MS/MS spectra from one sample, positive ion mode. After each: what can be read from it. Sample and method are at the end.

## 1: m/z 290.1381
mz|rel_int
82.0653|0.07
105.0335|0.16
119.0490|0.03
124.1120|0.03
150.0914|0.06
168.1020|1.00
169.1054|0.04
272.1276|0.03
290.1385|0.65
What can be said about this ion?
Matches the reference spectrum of Benzoylecgonine. Formula C16H19NO4, ion [M+H]+, structure c1cccc(C(=O)OC2CC3CCC(C2C(=O)O)N3C)c1. Stereochemistry is not determined. Eluted at 2.5 min.
Peaks: m/z 82.0653 C5H8N+; m/z 105.0335 C7H5O+ benzoyl; m/z 119.0490 C8H7O+; m/z 124.1120 C8H14N+; m/z 150.0914 C9H12NO+; m/z 168.1020 C9H14NO2+ (piece *C1CC2CCC(C1C(=O)O)N2C); m/z 272.1276 C16H18NO3+; m/z 290.1385 C16H20NO4+ precursor

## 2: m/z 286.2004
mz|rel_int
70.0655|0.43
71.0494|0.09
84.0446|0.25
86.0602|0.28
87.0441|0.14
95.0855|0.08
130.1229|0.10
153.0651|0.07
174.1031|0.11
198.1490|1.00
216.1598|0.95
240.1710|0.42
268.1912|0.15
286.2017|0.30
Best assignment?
The ion is C15H28NO4+. Eluted at 2.6 min.
Peaks: m/z 70.0655 C4H8N+; m/z 71.0494 C4H7O+; m/z 84.0446 C4H6NO+; m/z 86.0602 C4H8NO+; m/z 87.0441 C4H7O2+; m/z 95.0855 C7H11+; m/z 130.1229 C7H16NO+; m/z 174.1031 C12H14O+•; m/z 198.1490 C11H20NO2+; m/z 216.1598 C11H22NO3+; m/z 268.1912 C15H26NO3+; m/z 286.2017 C15H28NO4+ precursor

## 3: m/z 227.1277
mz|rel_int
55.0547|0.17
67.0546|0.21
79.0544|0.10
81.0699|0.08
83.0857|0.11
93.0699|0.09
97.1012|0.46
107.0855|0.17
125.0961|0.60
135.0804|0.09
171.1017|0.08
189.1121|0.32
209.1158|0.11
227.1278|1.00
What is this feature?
The ion is C12H19O4+. Eluted at 2.7 min.
Peaks: m/z 55.0547 C4H7+; m/z 67.0546 C5H7+; m/z 79.0544 C6H7+; m/z 81.0699 C6H9+; m/z 83.0857 C6H11+; m/z 93.0699 C7H9+; m/z 97.1012 C7H13+; m/z 107.0855 C8H11+; m/z 125.0961 C8H13O+; m/z 135.0804 C9H11O+; m/z 171.1017 C9H15O3+; m/z 189.1121 C9H17O4+; m/z 227.1278 C12H19O4+ precursor

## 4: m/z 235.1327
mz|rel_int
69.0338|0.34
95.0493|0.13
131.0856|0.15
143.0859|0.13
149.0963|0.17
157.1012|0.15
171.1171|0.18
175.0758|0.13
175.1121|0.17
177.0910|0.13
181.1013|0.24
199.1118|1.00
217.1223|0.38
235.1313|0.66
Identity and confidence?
Unassigned. Eluted at 2.6 min.

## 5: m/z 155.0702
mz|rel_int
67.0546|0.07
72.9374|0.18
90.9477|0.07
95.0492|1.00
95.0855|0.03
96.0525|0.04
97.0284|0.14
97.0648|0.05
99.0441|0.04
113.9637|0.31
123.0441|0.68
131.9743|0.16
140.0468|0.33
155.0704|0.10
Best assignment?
The ion is C8H11O3+. Eluted at 2.7 min.
Peaks: m/z 67.0546 C5H7+; m/z 95.0492 C6H7O+; m/z 97.0284 C5H5O2+; m/z 97.0648 C6H9O+; m/z 123.0441 C7H7O2+; m/z 140.0468 C7H8O3+•; m/z 155.0704 C8H11O3+ precursor

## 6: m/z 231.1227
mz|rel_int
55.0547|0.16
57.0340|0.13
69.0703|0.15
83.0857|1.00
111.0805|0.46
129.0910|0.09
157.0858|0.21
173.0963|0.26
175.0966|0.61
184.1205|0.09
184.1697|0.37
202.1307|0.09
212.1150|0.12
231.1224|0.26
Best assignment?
The ion is C11H19O5+. Eluted at 2.6 min.
Possible structures for C11H18O5 [M+H]+ (probability): 8-(oxiran-2-ylmethoxy)-8-oxooctanoic acid, O=C(O)CCCCCCC(=O)OCC1CO1 0.21; not listed 0.79
Peaks: m/z 55.0547 C4H7+; m/z 57.0340 C3H5O+; m/z 69.0703 C5H9+; m/z 83.0857 C6H11+; m/z 111.0805 C7H11O+; m/z 129.0910 C7H13O2+; m/z 157.0858 C8H13O3+; m/z 175.0966 C8H15O4+; m/z 231.1224 C11H19O5+ precursor

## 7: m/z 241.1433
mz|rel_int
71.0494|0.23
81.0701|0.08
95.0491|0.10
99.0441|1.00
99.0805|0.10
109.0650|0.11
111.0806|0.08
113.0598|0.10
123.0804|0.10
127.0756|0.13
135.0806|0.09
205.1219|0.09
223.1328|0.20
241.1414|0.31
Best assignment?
The ion is C13H21O4+. Eluted at 2.6 min.
Possible structures for C13H20O4 [M+H]+ (probability): tridecane-2,5,8,11-tetrone, CCC(=O)CCC(=O)CCC(=O)CCC(C)=O 0.10; tridecane-2,5,8,12-tetrone, CC(=O)CCCC(=O)CCC(=O)CCC(C)=O 0.06; tridecane-2,5,9,12-tetrone, CC(=O)CCC(=O)CCCC(=O)CCC(C)=O 0.06; not listed 0.78
Peaks: m/z 71.0494 C4H7O+; m/z 81.0701 C6H9+; m/z 95.0491 C6H7O+; m/z 99.0441 C5H7O2+; m/z 99.0805 C6H11O+; m/z 109.0650 C7H9O+; m/z 111.0806 C7H11O+; m/z 113.0598 C6H9O2+; m/z 123.0804 C8H11O+; m/z 127.0756 C7H11O2+; m/z 135.0806 C9H11O+; m/z 205.1219 C13H17O2+; m/z 223.1328 C13H19O3+; m/z 241.1414 C13H21O4+ precursor

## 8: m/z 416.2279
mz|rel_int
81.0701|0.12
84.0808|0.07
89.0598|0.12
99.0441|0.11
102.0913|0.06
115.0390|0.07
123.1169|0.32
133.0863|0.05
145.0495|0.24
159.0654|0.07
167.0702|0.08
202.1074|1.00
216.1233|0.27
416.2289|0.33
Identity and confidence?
C20H34NO8+; most likely C20H33NO8 as [M+H]+. No structure assigned. Eluted at 2.7 min.
Peaks: m/z 81.0701 C6H9+; m/z 84.0808 C5H10N+; m/z 89.0598 C4H9O2+; m/z 99.0441 C5H7O2+; m/z 102.0913 C5H12NO+; m/z 115.0390 C5H7O3+; m/z 123.1169 C9H15+; m/z 133.0863 C6H13O3+; m/z 145.0495 C6H9O4+; m/z 159.0654 C7H11O4+; m/z 167.0702 C9H11O3+; m/z 202.1074 C9H16NO4+; m/z 216.1233 C10H18NO4+; m/z 416.2289 C20H34NO8+ precursor

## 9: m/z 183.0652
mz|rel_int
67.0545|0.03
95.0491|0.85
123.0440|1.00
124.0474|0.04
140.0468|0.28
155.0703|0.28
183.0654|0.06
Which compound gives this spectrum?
C9H11O4+; most likely C9H10O4 as [M+H]+. No structure assigned. Eluted at 2.6 min.
Possible structures for C9H10O4 [M+H]+ (probability): Syringaldehyde, COc1cc(C=O)cc(OC)c1O 0.29; 5-hydroxy-2,4-dimethoxybenzaldehyde, COc1cc(OC)c(C=O)cc1O 0.03; 4-hydroxy-2,5-dimethoxybenzaldehyde, COc1cc(C=O)c(OC)cc1O 0.03; not listed 0.65
Peaks: m/z 95.0491 C6H7O+; m/z 123.0440 C7H7O2+; m/z 140.0468 C7H8O3+•; m/z 155.0703 C8H11O3+; m/z 183.0654 C9H11O4+ precursor

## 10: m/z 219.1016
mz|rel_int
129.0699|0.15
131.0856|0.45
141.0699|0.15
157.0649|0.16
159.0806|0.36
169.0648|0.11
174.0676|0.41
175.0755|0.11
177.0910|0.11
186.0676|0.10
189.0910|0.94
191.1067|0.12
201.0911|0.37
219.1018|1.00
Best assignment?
The ion is C13H15O3+. Eluted at 2.7 min.
Peaks: m/z 129.0699 C10H9+; m/z 131.0856 C10H11+; m/z 141.0699 C11H9+; m/z 157.0649 C11H9O+; m/z 159.0806 C11H11O+; m/z 169.0648 C12H9O+; m/z 174.0676 C11H10O2+•; m/z 175.0755 C11H11O2+; m/z 177.0910 C11H13O2+; m/z 186.0676 C12H10O2+•; m/z 189.0910 C12H13O2+; m/z 191.1067 C12H15O2+; m/z 201.0911 C13H13O2+; m/z 219.1018 C13H15O3+ precursor

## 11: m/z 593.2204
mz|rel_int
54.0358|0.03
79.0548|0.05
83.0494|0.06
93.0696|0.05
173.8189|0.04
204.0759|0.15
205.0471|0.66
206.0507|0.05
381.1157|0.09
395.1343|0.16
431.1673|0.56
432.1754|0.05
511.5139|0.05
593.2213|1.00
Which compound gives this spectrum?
C27H38NaO13+; most likely C27H38O13 as [M+Na]+. No structure assigned. Eluted at 2.6 min.
Possible structures for C27H38O13 [M+Na]+ (probability): COc1cc(CCCO)ccc1OC(CO)C(O)c1cc(OC)c(OC2OC(CO)C(O)C(O)C2O)c(OC)c1 (in silico) 0.14; not listed 0.86
Peaks: m/z 79.0548 C6H7+; m/z 83.0494 C5H7O+; m/z 93.0696 C7H9+; m/z 204.0759 C10H13NaO3+•; m/z 205.0471 C9H10NaO4+; m/z 381.1157 C16H22NaO9+; m/z 395.1343 C19H23O9+; m/z 431.1673 C21H28NaO8+; m/z 593.2213 C27H38NaO13+ precursor

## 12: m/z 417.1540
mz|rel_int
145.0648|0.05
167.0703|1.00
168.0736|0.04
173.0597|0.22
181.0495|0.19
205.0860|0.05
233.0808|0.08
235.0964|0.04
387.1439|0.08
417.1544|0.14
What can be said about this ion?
The ion is C22H25O8+. Eluted at 2.8 min.
Peaks: m/z 145.0648 C10H9O+; m/z 167.0703 C9H11O3+; m/z 173.0597 C11H9O2+; m/z 181.0495 C9H9O4+; m/z 205.0860 C12H13O3+; m/z 233.0808 C13H13O4+; m/z 387.1439 C21H23O7+; m/z 417.1544 C22H25O8+ precursor

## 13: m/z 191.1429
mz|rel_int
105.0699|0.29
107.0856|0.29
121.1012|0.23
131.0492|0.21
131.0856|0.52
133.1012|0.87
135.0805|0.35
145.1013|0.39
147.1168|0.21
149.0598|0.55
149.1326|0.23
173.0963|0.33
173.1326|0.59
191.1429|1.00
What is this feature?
The ion is C13H19O+. Eluted at 2.6 min.
Peaks: m/z 105.0699 C8H9+; m/z 107.0856 C8H11+; m/z 121.1012 C9H13+; m/z 131.0856 C10H11+; m/z 133.1012 C10H13+; m/z 135.0805 C9H11O+; m/z 145.1013 C11H13+; m/z 147.1168 C11H15+; m/z 149.1326 C11H17+; m/z 173.1326 C13H17+; m/z 191.1429 C13H19O+ precursor

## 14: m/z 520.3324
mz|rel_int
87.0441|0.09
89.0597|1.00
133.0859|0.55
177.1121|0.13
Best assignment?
C22H46O12, seen as [M+NH4]+. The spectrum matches undecaethylene glycol, OCCOCCOCCOCCOCCOCCOCCOCCOCCOCCOCCO (MSI level 2). Eluted at 2.8 min.
Peaks: m/z 87.0441 C4H7O2+; m/z 89.0597 C4H9O2+ (piece *CCOCCO); m/z 133.0859 C6H13O3+ (piece *CCOCCOCCO); m/z 177.1121 C8H17O4+ (piece *CCOCCOCCOCCO)

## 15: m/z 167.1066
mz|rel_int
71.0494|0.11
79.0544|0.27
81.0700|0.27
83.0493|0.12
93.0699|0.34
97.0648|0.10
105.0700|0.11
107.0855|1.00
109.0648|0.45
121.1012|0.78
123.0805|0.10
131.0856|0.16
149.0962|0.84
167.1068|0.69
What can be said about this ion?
The ion is C10H15O2+. Eluted at 2.7 min.
Peaks: m/z 71.0494 C4H7O+; m/z 79.0544 C6H7+; m/z 81.0700 C6H9+; m/z 83.0493 C5H7O+; m/z 93.0699 C7H9+; m/z 97.0648 C6H9O+; m/z 105.0700 C8H9+; m/z 107.0855 C8H11+; m/z 109.0648 C7H9O+; m/z 121.1012 C9H13+; m/z 123.0805 C8H11O+; m/z 131.0856 C10H11+; m/z 149.0962 C10H13O+; m/z 167.1068 C10H15O2+ precursor

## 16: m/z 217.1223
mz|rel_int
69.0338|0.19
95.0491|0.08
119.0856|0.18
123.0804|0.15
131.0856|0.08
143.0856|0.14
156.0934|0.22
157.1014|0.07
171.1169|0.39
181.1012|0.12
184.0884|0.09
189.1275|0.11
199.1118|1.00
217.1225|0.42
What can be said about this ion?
The ion is C14H17O2+. Eluted at 2.6 min.
Peaks: m/z 69.0338 C4H5O+; m/z 95.0491 C6H7O+; m/z 119.0856 C9H11+; m/z 123.0804 C8H11O+; m/z 131.0856 C10H11+; m/z 143.0856 C11H11+; m/z 156.0934 C12H12+•; m/z 157.1014 C12H13+; m/z 171.1169 C13H15+; m/z 181.1012 C14H13+; m/z 189.1275 C13H17O+; m/z 199.1118 C14H15O+; m/z 217.1225 C14H17O2+ precursor

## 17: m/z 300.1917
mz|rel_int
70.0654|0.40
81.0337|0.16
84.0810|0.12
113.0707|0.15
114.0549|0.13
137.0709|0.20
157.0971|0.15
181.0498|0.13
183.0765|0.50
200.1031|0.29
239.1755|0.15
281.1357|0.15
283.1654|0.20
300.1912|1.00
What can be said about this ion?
C14H26N3O4+; most likely C14H25N3O4 as [M+H]+. No structure assigned. Eluted at 2.7 min.
Peaks: m/z 70.0654 C4H8N+; m/z 81.0337 C5H5O+; m/z 84.0810 C5H10N+; m/z 113.0707 C5H9N2O+; m/z 114.0549 C5H8NO2+; m/z 137.0709 C7H9N2O+; m/z 157.0971 C7H13N2O2+; m/z 183.0765 C8H11N2O3+; m/z 200.1031 C8H14N3O3+; m/z 239.1755 C13H23N2O2+; m/z 283.1654 C14H23N2O4+; m/z 300.1912 C14H26N3O4+ precursor

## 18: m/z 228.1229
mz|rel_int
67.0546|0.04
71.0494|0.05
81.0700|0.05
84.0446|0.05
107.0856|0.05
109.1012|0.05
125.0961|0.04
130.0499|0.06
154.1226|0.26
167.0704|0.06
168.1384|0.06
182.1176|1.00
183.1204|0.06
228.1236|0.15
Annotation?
C11H18NO4+; most likely C11H17NO4 as [M+H]+. No structure assigned. Eluted at 2.8 min.
Peaks: m/z 67.0546 C5H7+; m/z 71.0494 C4H7O+; m/z 81.0700 C6H9+; m/z 84.0446 C4H6NO+; m/z 107.0856 C8H11+; m/z 109.1012 C8H13+; m/z 125.0961 C8H13O+; m/z 130.0499 C5H8NO3+; m/z 154.1226 C9H16NO+; m/z 167.0704 C9H11O3+; m/z 182.1176 C10H16NO2+; m/z 228.1236 C11H18NO4+ precursor

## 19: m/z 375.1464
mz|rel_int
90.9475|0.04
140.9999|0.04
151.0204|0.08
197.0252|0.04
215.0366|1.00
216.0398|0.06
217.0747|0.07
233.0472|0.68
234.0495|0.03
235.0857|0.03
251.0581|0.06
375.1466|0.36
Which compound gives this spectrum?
Unassigned. Eluted at 2.8 min.

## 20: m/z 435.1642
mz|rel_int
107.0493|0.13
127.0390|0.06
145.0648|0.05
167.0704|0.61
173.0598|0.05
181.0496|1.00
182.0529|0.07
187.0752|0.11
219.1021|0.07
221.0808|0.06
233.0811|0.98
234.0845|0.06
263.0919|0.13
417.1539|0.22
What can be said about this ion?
C22H27O9+; most likely C22H26O9 as [M+H]+. No structure assigned. Likely class: Furanoid lignans. Eluted at 2.8 min.
Possible structures for C22H26O9 [M+H]+ (probability): Ciwujiatone, COc1cc(C(=O)C2COC(c3cc(OC)c(O)c(OC)c3)C2CO)cc(OC)c1O 0.45; COc1cc(C2OCC3C2COC3(O)c2cc(OC)c(O)c(OC)c2)cc(OC)c1O (in silico) 0.03; not listed 0.52
Peaks: m/z 107.0493 C7H7O+; m/z 127.0390 C6H7O3+; m/z 145.0648 C10H9O+; m/z 167.0704 C9H11O3+; m/z 173.0598 C11H9O2+; m/z 181.0496 C9H9O4+; m/z 187.0752 C12H11O2+; m/z 219.1021 C13H15O3+; m/z 221.0808 C12H13O4+; m/z 233.0811 C13H13O4+; m/z 263.0919 C14H15O5+; m/z 417.1539 C22H25O8+

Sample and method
Mass spectrometer: Q Exactive
Run type: blank
Method: C18 RP-UHPLC Q Exactive positive
Data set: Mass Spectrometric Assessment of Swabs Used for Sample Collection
Tags: Swab, metabolomics, GNPS, feces
